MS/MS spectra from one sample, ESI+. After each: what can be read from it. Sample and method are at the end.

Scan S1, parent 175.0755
{"peaks": [[175.0755,100,"C11H11O2+ precursor"],[161.0562,3],[160.0520,43,"C10H8O2+•"],[158.0028,3],[157.1012,3],[147.1171,4],[147.0803,8,"C10H11O+ (loss of CO)"],[147.0658,6],[144.0566,4],[143.0493,12,"C10H7O+ (loss of CH4O)"],[142.0776,3],[133.1013,6],[130.0653,7],[129.0698,4,"C10H9+ (loss of CH2O2)"],[129.0549,4],[125.0025,13],[119.0858,9,"C9H11+ (loss of C2O2)"],[118.0651,3],[117.0699,5,"C9H9+ (loss of C2H2O2)"],[115.0543,15,"C9H7+ (loss of C2H4O2)"],[111.0804,3],[111.0440,3,"C6H7O2+ (loss of C5H4)"],[106.9920,6],[105.0699,7,"C8H9+ (loss of C3H2O2)"],[103.0388,3],[97.0077,3],[91.0544,4,"C7H7+ (loss of C4H4O2)"],[87.0442,6,"C4H7O2+ (loss of C7H4)"],[85.0286,6,"C4H5O2+ (loss of C7H6)"],[83.0856,7],[83.0493,10,"C5H7O+ (loss of C6H4O)"],[81.0336,3,"C5H5O+ (loss of C6H6O)"],[69.0338,14,"C4H5O+ (loss of C7H6O)"],[60.0449,3],[56.9653,6],[55.0548,4,"C4H7+ (loss of C7H4O2)"]]}
Annotation: The ion is C11H11O2+. Possibly formed in the source. Elutes at 2.0 min.

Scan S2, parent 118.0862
{"peaks": [[118.0863,100,"C5H12NO2+ precursor"],[101.0597,3,"C5H9O2+ (loss of NH3)"],[91.0542,1],[87.0441,11,"C4H7O2+ (loss of CH5N)"],[72.0810,3,"C4H10N+ (loss of CH2O2)"],[69.0338,2,"C4H5O+ (loss of CH7NO)"],[59.0734,8],[59.0496,49,"C3H7O+ (loss of C2H5NO)"],[58.0656,7,"C3H8N+ (loss of C2H4O2)"]]}
Annotation: The ion is C5H12NO2+. Elutes at 2.0 min.

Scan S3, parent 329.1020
{"peaks": [[329.1011,4,"C18H17O6+ precursor"],[312.0937,10],[311.0909,100,"C18H15O5+ (loss of H2O)"],[297.0755,5,"C17H13O5+ (loss of CH4O)"],[296.0675,10,"C17H12O5+•"],[293.0762,2],[283.0964,6,"C17H15O4+ (loss of CH2O2)"],[280.0705,6],[279.0650,35,"C17H11O4+ (loss of CH6O2)"],[268.0732,2],[265.0849,2],[251.0703,13,"C16H11O3+ (loss of C2H6O3)"],[247.1325,2],[177.0551,3],[162.0675,5],[161.0597,3],[151.0394,2],[149.0598,2],[137.0599,14,"C8H9O2+ (loss of C10H8O4)"],[123.1170,3],[102.0915,9],[99.0442,2],[95.0493,3],[81.0701,3]]}
Annotation: Ion C18H17O6+, likely [M+H]+ of C18H16O6; structure open. Elutes at 2.0 min.

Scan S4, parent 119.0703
{"peaks": [[101.0598,7,"C5H9O2+ (loss of H2O)"],[87.0442,24,"C4H7O2+ (loss of CH4O)"],[69.0338,5,"C4H5O+ (loss of CH6O2)"],[60.0529,2],[59.0496,100,"C3H7O+ (loss of C2H4O2)"]]}
Annotation: The ion is C5H11O3+. Elutes at 2.0 min.

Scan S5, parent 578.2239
{"peaks": [[477.1549,23,"C27H25O8+ (loss of CH11NO4)"],[465.1555,9,"C26H25O8+ (loss of C2H11NO4)"],[459.1439,12,"C27H23O7+ (loss of CH13NO5)"],[447.3471,8],[447.1430,8,"C26H23O7+ (loss of C2H13NO5)"],[358.1417,9],[341.0995,9],[340.1309,30,"C20H20O5+•"],[328.1304,8],[327.0864,30,"C18H15O6+"],[322.1201,22,"C20H18O4+•"],[315.1217,8,"C18H19O5+"],[315.0858,35,"C17H15O6+"],[310.1194,45,"C19H18O4+•"],[309.1122,10,"C19H17O4+"],[298.1187,10,"C18H18O4+•"],[297.1115,19,"C18H17O4+"],[285.1114,25,"C17H17O4+"],[223.0597,10,"C11H11O5+"],[205.0501,13,"C11H9O4+"],[203.0704,15,"C12H11O3+"],[193.0496,69,"C10H9O4+"],[179.0703,14,"C10H11O3+"],[177.0548,15,"C10H9O3+"],[175.0753,9,"C11H11O2+"],[162.0677,27,"C10H10O2+•"],[161.0598,66,"C10H9O2+"],[153.0548,49,"C8H9O3+"],[151.0391,100,"C8H7O3+"],[149.0599,80,"C9H9O2+"],[147.0441,20,"C9H7O2+"],[137.0598,84,"C8H9O2+"],[133.0650,12,"C9H9O+"],[125.0598,14,"C7H9O2+"],[121.0649,18,"C8H9O+"],[119.0492,8,"C8H7O+"]]}
Annotation: Ion C28H36NO12+, likely [M+NH4]+ of C28H32O12; structure open. Elutes at 2.1 min.
Structure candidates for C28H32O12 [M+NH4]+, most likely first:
  COc1cc(C(O)C(CO)Oc2ccc(C(O)C(CO)Oc3ccc(C(=O)O)cc3OC)cc2OC)ccc1O (in silico) 0.12
  something else 0.88

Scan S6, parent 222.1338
{"peaks": [[205.1073,3],[205.0862,3],[205.0500,3],[173.0810,3],[155.0703,3],[120.0737,3],[119.0703,100,"C5H11O3+ (loss of C4H9NO2)"],[105.0547,7,"C4H9O3+ (loss of C5H11NO2)"],[102.0632,2],[101.0598,97,"C5H9O2+ (loss of C4H11NO3)"],[87.0441,67,"C4H7O2+ (loss of C5H13NO3)"],[69.0338,14,"C4H5O+ (loss of C5H15NO4)"],[59.0496,67,"C3H7O+ (loss of C6H13NO4)"]]}
Annotation: The ion is C9H20NO5+. Elutes at 2.1 min.

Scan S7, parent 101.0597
{"peaks": [[101.0598,7,"C5H9O2+ precursor"],[88.0232,9],[79.0181,20],[70.0129,3],[69.0338,58,"C4H5O+ (loss of CH4O)"],[60.0448,3],[59.0608,25],[59.0496,100,"C3H7O+ (loss of C2H2O)"],[56.9653,33]]}
Annotation: The ion is C5H9O2+. Elutes at 2.1 min.

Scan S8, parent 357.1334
{"peaks": [[357.1334,100,"C20H21O6+ precursor"],[339.1223,10,"C20H19O5+ (loss of H2O)"],[327.1222,3,"C19H19O5+ (loss of CH2O)"],[321.1110,12,"C20H17O4+ (loss of 2 H2O)"],[311.1269,7,"C19H19O4+ (loss of CH2O2)"],[309.1115,10,"C19H17O4+ (loss of CH4O2)"],[307.0954,7,"C19H15O4+ (loss of CH6O2)"],[306.0881,5],[297.1107,3],[291.1010,7,"C19H15O3+ (loss of CH6O3)"],[289.0860,3,"C19H13O3+ (loss of CH8O3)"],[285.0760,4,"C16H13O5+ (loss of C4H8O)"],[283.0958,5,"C17H15O4+ (loss of C3H6O2)"],[279.1010,9,"C18H15O3+ (loss of C2H6O3)"],[278.0912,5],[277.0856,25,"C18H13O3+ (loss of C2H8O3)"],[271.0964,16,"C16H15O4+ (loss of C4H6O2)"],[261.0906,3,"C18H13O2+ (loss of C2H8O4)"],[251.1067,3,"C17H15O2+ (loss of C3H6O4)"],[249.0910,6,"C17H13O2+ (loss of C3H8O4)"],[247.0762,2],[203.0703,3,"C12H11O3+ (loss of C8H10O3)"],[191.0700,3,"C11H11O3+ (loss of C9H10O3)"],[187.0754,8,"C12H11O2+ (loss of C8H10O4)"],[177.0547,3,"C10H9O3+ (loss of C10H12O3)"],[176.0789,4],[175.0755,57,"C11H11O2+ (loss of C9H10O4)"],[165.0548,26,"C9H9O3+ (loss of C11H12O3)"],[163.0754,3,"C10H11O2+ (loss of C10H10O4)"],[161.0599,3],[160.0522,3],[153.0548,9,"C8H9O3+"],[151.0391,22,"C8H7O3+"],[138.0633,3],[137.0598,64,"C8H9O2+"],[125.0600,3,"C7H9O2+"]]}
Annotation: The ion is C20H21O6+. Elutes at 2.1 min.

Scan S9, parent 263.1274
{"peaks": [[263.1272,45,"C15H19O4+ precursor"],[245.1172,52,"C15H17O3+ (loss of H2O)"],[233.1174,14,"C14H17O3+ (loss of CH2O)"],[227.1075,18,"C15H15O2+ (loss of 2 H2O)"],[217.1227,34,"C14H17O2+ (loss of CH2O2)"],[217.0891,6],[215.1070,24,"C14H15O2+ (loss of CH4O2)"],[203.1067,39,"C13H15O2+ (loss of C2H4O2)"],[203.0704,8,"C12H11O3+ (loss of C3H8O)"],[199.1120,21,"C14H15O+ (loss of CH2O2 + H2O)"],[189.1273,7,"C13H17O+ (loss of C2H2O3)"],[187.1119,42,"C13H15O+ (loss of C2H4O3)"],[185.0964,8,"C13H13O+ (loss of C2H6O3)"],[175.1116,7,"C12H15O+ (loss of C3H4O3)"],[173.0961,12,"C12H13O+ (loss of C3H6O3)"],[171.1169,14,"C13H15+ (loss of C2H4O4)"],[161.0961,7,"C11H13O+ (loss of C4H6O3)"],[159.1170,14],[159.0808,9,"C11H11O+ (loss of C4H8O3)"],[157.1014,10,"C12H13+ (loss of C3H6O4)"],[147.0806,7,"C10H11O+ (loss of C5H8O3)"],[145.1013,8],[143.0856,7,"C11H11+ (loss of C4H8O4)"],[135.0805,100,"C9H11O+ (loss of C6H8O3)"],[131.0856,8],[123.0442,6,"C7H7O2+ (loss of C8H12O2)"],[119.0855,8,"C9H11+ (loss of C6H8O4)"],[109.0648,6,"C7H9O+ (loss of C8H10O3)"],[107.0856,10,"C8H11+ (loss of C7H8O4)"],[105.0700,6,"C8H9+ (loss of C7H10O4)"],[97.0648,9,"C6H9O+ (loss of C9H10O3)"],[95.0492,6,"C6H7O+ (loss of C9H12O3)"],[93.0700,7,"C7H9+ (loss of C8H10O4)"],[81.0701,8,"C6H9+ (loss of C9H10O4)"],[71.0495,8,"C4H7O+ (loss of C11H12O3)"],[69.0338,6,"C4H5O+ (loss of C11H14O3)"]]}
Annotation: The ion is C15H19O4+. Elutes at 2.1 min.

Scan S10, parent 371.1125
{"peaks": [[371.1122,29,"C20H19O7+ precursor"],[353.1004,2],[325.1070,3],[324.0952,11],[323.0913,100,"C19H15O5+ (loss of CH4O2)"],[309.0724,2],[308.0674,18,"C18H12O5+•"],[294.0847,4],[293.0804,32,"C18H13O4+ (loss of C2H6O3)"],[291.0650,13,"C18H11O4+ (loss of C2H8O3)"],[280.0726,6],[265.0851,4],[181.0495,2],[151.0392,6,"C8H7O3+"],[137.0598,4]]}
Annotation: The ion is C20H19O7+. Elutes at 2.1 min.

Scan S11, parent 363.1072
{"peaks": [[363.1064,3,"C18H19O8+ precursor"],[345.1688,7],[345.0975,8,"C18H17O7+ (loss of H2O)"],[327.1570,3],[327.0863,9,"C18H15O6+ (loss of 2 H2O)"],[317.1730,3],[317.1020,8,"C17H17O6+ (loss of CH2O2)"],[317.0661,3],[315.0867,3],[301.0715,3],[299.1611,5],[299.0912,22,"C17H15O5+ (loss of CH2O2 + H2O)"],[283.0603,3],[281.1528,6],[273.0757,12,"C15H13O5+ (loss of C3H6O3)"],[271.0962,3],[247.0963,3],[239.1430,3],[221.0451,5,"C11H9O5+ (loss of C7H10O3)"],[215.0707,6,"C13H11O3+ (loss of C5H8O5)"],[193.0497,19,"C10H9O4+ (loss of C8H10O4)"],[181.0498,11,"C9H9O4+ (loss of C9H10O4)"],[177.0548,11,"C10H9O3+ (loss of C8H10O5)"],[167.1069,6,"C10H15O2+ (loss of C8H4O6)"],[153.0549,14,"C8H9O3+"],[152.0424,4],[151.0392,100,"C8H7O3+"],[149.0599,15,"C9H9O2+"],[137.0598,5,"C8H9O2+"],[135.0442,3],[125.0598,7,"C7H9O2+"],[121.0650,7,"C8H9O+"],[111.0443,4,"C6H7O2+"],[109.0648,3],[107.0857,3],[95.0491,3]]}
Annotation: Ion C18H19O8+, likely [M+H]+ of C18H18O8; structure open. Elutes at 2.1 min.

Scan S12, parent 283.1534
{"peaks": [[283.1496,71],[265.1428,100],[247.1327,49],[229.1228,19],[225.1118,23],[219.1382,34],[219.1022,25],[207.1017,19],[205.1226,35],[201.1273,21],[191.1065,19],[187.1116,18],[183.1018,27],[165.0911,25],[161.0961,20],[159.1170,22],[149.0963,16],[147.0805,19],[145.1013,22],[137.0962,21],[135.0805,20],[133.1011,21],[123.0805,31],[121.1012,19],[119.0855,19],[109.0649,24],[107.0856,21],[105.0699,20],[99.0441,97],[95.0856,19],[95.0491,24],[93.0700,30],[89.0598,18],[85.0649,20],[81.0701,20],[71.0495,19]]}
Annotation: No confident match or formula. Elutes at 2.1 min.

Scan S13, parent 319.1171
{"peaks": [[319.1158,6,"C17H19O6+ precursor"],[301.1793,5],[301.1426,3],[301.1065,8,"C17H17O5+ (loss of H2O)"],[301.0702,19],[273.1120,13,"C16H17O4+ (loss of CH2O2)"],[265.1424,5],[241.1590,4],[241.0862,8,"C15H13O3+ (loss of C2H6O3)"],[213.0913,5,"C14H13O2+ (loss of C3H6O4)"],[195.0289,15,"C9H7O5+ (loss of C8H12O)"],[185.0965,3],[181.0650,4],[178.0583,6],[177.0548,100,"C10H9O3+ (loss of C7H10O3)"],[152.0427,3],[151.0749,3],[151.0392,66,"C8H7O3+ (loss of C9H12O3)"],[149.0599,35,"C9H9O2+ (loss of C8H10O4)"],[145.1013,3],[137.0600,5,"C8H9O2+ (loss of C9H10O4)"],[135.0805,3],[133.1013,3],[131.0856,3],[123.0807,3],[121.1012,3],[121.0648,3],[119.0855,3],[107.0855,3],[105.0700,3],[99.0441,4],[95.0855,3],[95.0492,4],[93.0700,3],[85.0649,4,"C5H9O+"],[81.0701,3]]}
Annotation: Ion C17H19O6+, likely [M+H]+ of C17H18O6; structure open. Elutes at 2.1 min.
Structure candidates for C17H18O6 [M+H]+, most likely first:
  COc1cc(C(=O)C(CO)c2ccc(O)c(OC)c2)ccc1O 0.41
  Erone, COc1cc(C(=O)C(CO)Oc2ccccc2OC)ccc1O 0.18
  COc1ccc(C(=O)C(O)Cc2ccc(O)c(OC)c2)c(O)c1 0.07
  COc1ccc(O)c(C(=O)C(CO)c2ccc(OC)c(O)c2)c1 0.04
  something else 0.30

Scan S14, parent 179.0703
{"peaks": [[179.0709,16,"C10H11O3+ precursor"],[161.0963,5],[161.0596,4,"C10H9O2+ (loss of H2O)"],[151.1122,2],[151.0758,4],[151.0394,4],[148.0475,5],[147.0442,100,"C9H7O2+ (loss of CH4O)"],[137.0965,3],[137.0599,2],[133.1012,7],[133.0651,3],[121.0650,2],[120.0811,3],[119.0855,5],[119.0493,35,"C8H7O+ (loss of C2H4O2)"],[107.0856,3],[105.0699,4,"C8H9+ (loss of C2H2O3)"],[95.0492,3],[93.0698,2],[91.0543,12,"C7H7+ (loss of C3H4O3)"],[81.0701,2],[73.0287,3],[56.9647,2],[55.0177,2]]}
Annotation: The ion is C10H11O3+. Elutes at 2.1 min.

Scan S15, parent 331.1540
{"peaks": [[331.1534,18,"C19H23O5+ precursor"],[313.1793,12],[313.1427,10,"C19H21O4+ (loss of H2O)"],[313.1066,17],[301.1070,11,"C17H17O5+ (loss of C2H6)"],[287.1270,30,"C17H19O4+ (loss of C2H4O)"],[285.1122,30,"C17H17O4+ (loss of C2H6O)"],[271.0968,10,"C16H15O4+ (loss of C3H8O)"],[267.1784,11],[255.1013,26,"C16H15O3+ (loss of C3H8O2)"],[253.1225,15,"C17H17O2+ (loss of C2H6O3)"],[253.0861,45,"C16H13O3+ (loss of C3H10O2)"],[241.0860,15,"C15H13O3+ (loss of C4H10O2)"],[227.1069,28,"C15H15O2+ (loss of C4H8O3)"],[225.0912,26,"C15H13O2+ (loss of C4H10O3)"],[221.0601,15],[213.0911,13,"C14H13O2+ (loss of C5H10O3)"],[203.1064,10,"C13H15O2+ (loss of C6H8O3)"],[195.0808,13,"C14H11O+ (loss of C5H12O4)"],[189.0912,30,"C12H13O2+ (loss of C7H10O3)"],[181.0650,10,"C13H9O+ (loss of C6H14O4)"],[165.0549,10,"C9H9O3+ (loss of C10H14O2)"],[163.0755,34,"C10H11O2+ (loss of C9H12O3)"],[161.0598,35,"C10H9O2+ (loss of C9H14O3)"],[159.1169,11],[151.0755,88,"C9H11O2+ (loss of C10H12O3)"],[149.0598,33,"C9H9O2+ (loss of C10H14O3)"],[137.0598,100,"C8H9O2+ (loss of C11H14O3)"],[135.0806,11,"C9H11O+ (loss of C10H12O4)"],[127.0756,13,"C7H11O2+"],[121.0648,12,"C8H9O+"],[119.0493,15,"C8H7O+"],[109.0649,13,"C7H9O+"],[99.0440,11,"C5H7O2+"],[95.0492,10,"C6H7O+"],[91.0542,11,"C7H7+"]]}
Annotation: The ion is C19H23O5+. Elutes at 2.2 min.

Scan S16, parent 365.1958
{"peaks": [[365.1958,100,"C20H29O6+ precursor"],[347.1862,65,"C20H27O5+ (loss of H2O)"],[347.1475,17],[329.1751,41,"C20H25O4+ (loss of 2 H2O)"],[319.1911,22,"C19H27O4+ (loss of CH2O2)"],[305.1743,20,"C18H25O4+ (loss of C2H4O2)"],[301.1794,43,"C19H25O3+ (loss of CH2O2 + H2O)"],[291.1587,31,"C17H23O4+ (loss of C3H6O2)"],[287.1641,24,"C18H23O3+ (loss of C2H6O3)"],[283.1693,36,"C19H23O2+ (loss of CH6O4)"],[259.1684,15,"C17H23O2+ (loss of C3H6O4)"],[255.1740,16,"C18H23O+ (loss of C2H6O5)"],[241.1588,48,"C17H21O+ (loss of C3H8O5)"],[227.1431,16,"C16H19O+ (loss of C4H10O5)"],[223.1482,15,"C17H19+ (loss of C3H10O6)"],[187.1118,15,"C13H15O+ (loss of C7H14O5)"],[173.0960,14,"C12H13O+ (loss of C8H16O5)"],[167.1070,18,"C10H15O2+ (loss of C10H14O4)"],[163.0754,14,"C10H11O2+"],[159.1166,15],[159.0808,14,"C11H11O+"],[147.0804,16,"C10H11O+"],[145.1011,17],[137.0598,15,"C8H9O2+"],[135.0805,16,"C9H11O+"],[133.1010,14],[119.0855,19,"C9H11+"],[109.1012,16,"C8H13+"],[109.0648,15,"C7H9O+"],[107.0856,24,"C8H11+"],[105.0699,20,"C8H9+"],[99.0440,16,"C5H7O2+"],[95.0856,23,"C7H11+"],[95.0492,16,"C6H7O+"],[93.0699,16,"C7H9+"],[81.0700,18,"C6H9+"]]}
Annotation: Ion C20H29O6+, likely [M+H]+ of C20H28O6; structure open. Class: Prenol lipids. Elutes at 2.2 min.

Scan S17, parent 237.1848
{"peaks": [[237.1849,72,"C15H25O2+ precursor"],[219.1745,100,"C15H23O+ (loss of H2O)"],[219.1395,29],[219.1016,27],[219.0660,27],[201.1639,65,"C15H21+ (loss of 2 H2O)"],[191.1792,53,"C14H23+ (loss of CH2O2)"],[191.1431,78,"C13H19O+ (loss of C2H6O)"],[191.1068,23],[191.0703,19],[177.1638,58,"C13H21+ (loss of C2H4O2)"],[177.1276,29,"C12H17O+ (loss of C3H8O)"],[175.1483,58,"C13H19+ (loss of C2H6O2)"],[173.1327,29],[163.1119,31,"C11H15O+ (loss of C4H10O)"],[161.1325,40,"C12H17+ (loss of C3H8O2)"],[159.1169,67],[149.1327,21,"C11H17+ (loss of C4H8O2)"],[149.0962,25,"C10H13O+ (loss of C5H12O)"],[147.1170,22],[145.1013,39],[135.1168,37],[133.1011,46],[131.0856,23],[121.1012,44],[119.0857,45,"C9H11+ (loss of C6H14O2)"],[109.1013,70,"C8H13+ (loss of C7H12O2)"],[109.0648,21,"C7H9O+ (loss of C8H16O)"],[107.0855,57,"C8H11+ (loss of C7H14O2)"],[105.0700,69,"C8H9+ (loss of C7H16O2)"],[99.0441,19,"C5H7O2+ (loss of C10H18)"],[95.0856,56,"C7H11+ (loss of C8H14O2)"],[93.0699,29,"C7H9+ (loss of C8H16O2)"],[81.0700,31,"C6H9+ (loss of C9H16O2)"],[71.0495,20,"C4H7O+ (loss of C11H18O)"],[69.0702,19,"C5H9+ (loss of C10H16O2)"]]}
Annotation: The ion is C15H25O2+. Elutes at 2.2 min.

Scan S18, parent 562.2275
{"peaks": [[461.1595,9,"C27H25O7+ (loss of CH11NO4)"],[340.1305,22,"C20H20O5+•"],[337.1049,9],[328.1305,26,"C19H20O5+•"],[325.1068,16,"C19H17O5+"],[322.1196,9],[311.0906,23,"C18H15O5+"],[310.1194,54,"C19H18O4+•"],[301.1272,14,"C14H21O7+"],[299.0910,20,"C17H15O5+"],[298.1188,16,"C18H18O4+•"],[297.1114,22,"C18H17O4+"],[285.1116,27,"C17H17O4+"],[259.2013,11],[225.0750,13,"C11H13O5+"],[207.0654,9,"C11H11O4+"],[203.0702,15,"C12H11O3+"],[195.0654,19,"C10H11O4+"],[179.0706,20,"C10H11O3+"],[177.0547,54,"C10H9O3+"],[162.0675,17,"C10H10O2+•"],[161.0598,59,"C10H9O2+"],[153.0547,100,"C8H9O3+"],[151.0391,17,"C8H7O3+"],[149.0599,88,"C9H9O2+"],[147.0441,18,"C9H7O2+"],[146.1175,11],[137.0598,77,"C8H9O2+"],[133.0646,12,"C9H9O+"],[131.0491,9,"C9H7O+"],[125.0598,27,"C7H9O2+"],[123.0441,9,"C7H7O2+"],[121.0648,14,"C8H9O+"],[111.0442,14,"C6H7O2+"],[89.0599,9,"C4H9O2+"],[86.0965,21]]}
Annotation: The ion is C28H36NO11+. Elutes at 2.2 min.

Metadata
Source given for the study: environmental samples
Instrument: Q Exactive
Preparation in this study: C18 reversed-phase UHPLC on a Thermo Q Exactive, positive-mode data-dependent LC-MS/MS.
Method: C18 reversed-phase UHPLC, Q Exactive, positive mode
Study: EMP 500 Metabolomics
Keywords: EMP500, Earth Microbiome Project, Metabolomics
